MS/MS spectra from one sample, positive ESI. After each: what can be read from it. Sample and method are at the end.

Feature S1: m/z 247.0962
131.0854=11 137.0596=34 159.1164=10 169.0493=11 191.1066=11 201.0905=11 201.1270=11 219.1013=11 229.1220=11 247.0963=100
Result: The ion is C14H15O4+. Confidence 0.99. RT 153 s.
Assigned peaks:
  247.0963 C14H15O4+ (precursor)
  219.1013 C13H15O3+ (CO lost)
  201.0905 C13H13O2+ (CH2O2 lost)
  191.1066 C12H15O2+ (C2O2 lost)
  169.0493 C8H9O4+ (C6H6 lost)
  159.1164 C12H15+ (C2O4 lost)
  137.0596 C8H9O2+
  131.0854 C10H11+

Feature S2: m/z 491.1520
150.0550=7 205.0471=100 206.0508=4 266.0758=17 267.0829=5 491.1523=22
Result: Ion C22H28NaO11+, likely [M+Na]+ of C22H28O11; structure open. Confidence 0.96. RT 154 s.
Assigned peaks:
  491.1523 C22H28NaO11+ (precursor)
  267.0829 C11H16NaO6+
  266.0758 C11H15NaO6+•
  205.0471 C9H10NaO4+
Possible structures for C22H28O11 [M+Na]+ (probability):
  COc1cc(C(=O)C(CO)Oc2c(OC)cc(C(O)C(O)CO)cc2OC)cc(OC)c1O (in silico) 0.19
  none of these 0.81

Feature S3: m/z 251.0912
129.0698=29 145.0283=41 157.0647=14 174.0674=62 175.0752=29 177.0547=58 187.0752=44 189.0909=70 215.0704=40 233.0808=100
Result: Level 3: related to the [M+H]+ ion of Pyrenochaetic acid C 120095, CCCC(=O)c1c(C)cc(C(=O)O)cc1OC, with +O -H2 (+13.9793 Da). That gives C13H14O5 ([M+H]+). Treat the relationship as a lead only. RT 154 s.
Assigned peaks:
  233.0808 C13H13O4+ (H2O lost)
  215.0704 C13H11O3+ (2 H2O lost)
  189.0909 C12H13O2+ (CH2O3 lost)
  187.0752 C12H11O2+ (CH2O2 + H2O lost)
  177.0547 C10H9O3+ (C3H6O2 lost)
  175.0752 C11H11O2+ (C2H4O3 lost)
  174.0674 C11H10O2+•
  157.0647 C11H9O+ (C2H6O4 lost)
  145.0283 C9H5O2+
  129.0698 C10H9+

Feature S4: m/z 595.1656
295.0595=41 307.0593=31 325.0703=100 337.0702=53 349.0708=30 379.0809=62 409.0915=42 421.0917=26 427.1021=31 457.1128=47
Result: The ion is C27H31O15+. Confidence 1.00. RT 154 s.
Assigned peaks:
  457.1128 C23H21O10+
  427.1021 C22H19O9+
  337.0702 C19H13O6+
  325.0703 C18H13O6+
  307.0593 C18H11O5+
  295.0595 C17H11O5+

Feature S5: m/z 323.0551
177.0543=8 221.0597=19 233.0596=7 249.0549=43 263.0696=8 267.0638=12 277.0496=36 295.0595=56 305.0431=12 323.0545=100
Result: The ion is C18H11O6+. Confidence 1.00. RT 157 s.
Assigned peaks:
  323.0545 C18H11O6+ (precursor)
  295.0595 C17H11O5+ (CO lost)
  277.0496 C17H9O4+ (CH2O2 lost)
  249.0549 C16H9O3+ (C2H2O3 lost)
  233.0596 C16H9O2+ (C2H2O4 lost)
  221.0597 C15H9O2+

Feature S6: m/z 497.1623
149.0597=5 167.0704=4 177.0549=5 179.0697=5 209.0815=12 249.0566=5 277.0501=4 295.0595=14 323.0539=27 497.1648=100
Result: Unassigned. RT 157 s.

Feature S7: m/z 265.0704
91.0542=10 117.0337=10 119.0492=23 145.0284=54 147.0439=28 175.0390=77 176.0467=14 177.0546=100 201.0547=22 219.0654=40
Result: The ion is C13H13O6+. Confidence 0.99. RT 158 s.
Assigned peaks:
  219.0654 C12H11O4+ (CH2O2 lost)
  201.0547 C12H9O3+ (CH2O2 + H2O lost)
  177.0546 C10H9O3+ (C3H4O3 lost)
  176.0467 C10H8O3+•
  175.0390 C10H7O3+ (C3H6O3 lost)
  147.0439 C9H7O2+
  145.0284 C9H5O2+
  119.0492 C8H7O+
  117.0337 C8H5O+
  91.0542 C7H7+

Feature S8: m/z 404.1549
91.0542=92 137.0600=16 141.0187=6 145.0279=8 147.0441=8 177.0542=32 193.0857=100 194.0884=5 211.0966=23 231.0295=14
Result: Ion C17H26NO10+, likely [M+NH4]+ of C17H22O10; structure open. Confidence 0.97. RT 160 s.
Assigned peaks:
  211.0966 C11H15O4+
  193.0857 C11H13O3+
  177.0542 C10H9O3+
  147.0441 C9H7O2+
  145.0279 C9H5O2+
  141.0187 C6H5O4+
  137.0600 C8H9O2+
  91.0542 C7H7+
Possible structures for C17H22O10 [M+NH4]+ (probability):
  O=C(Cc1ccccc1)OCC(CO)OC1OC(C(=O)O)C(O)C(O)C1O (in silico) 0.07
  O=C(Cc1ccccc1)OCC(O)COC1OC(C(=O)O)C(O)C(O)C1O (in silico) 0.04
  none of these 0.89

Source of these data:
Source given for the study: C57BL/6N
MS platform: Q Exactive
This injection: material: rodent bedding; latitude and longitude as deposited: 42.06 N, 87.67 W; extract: methanol-water (1:1); method: C18 reverse phase, positive mode, Q Exactive; time: post stress
Dataset: ONR Primary - Stool
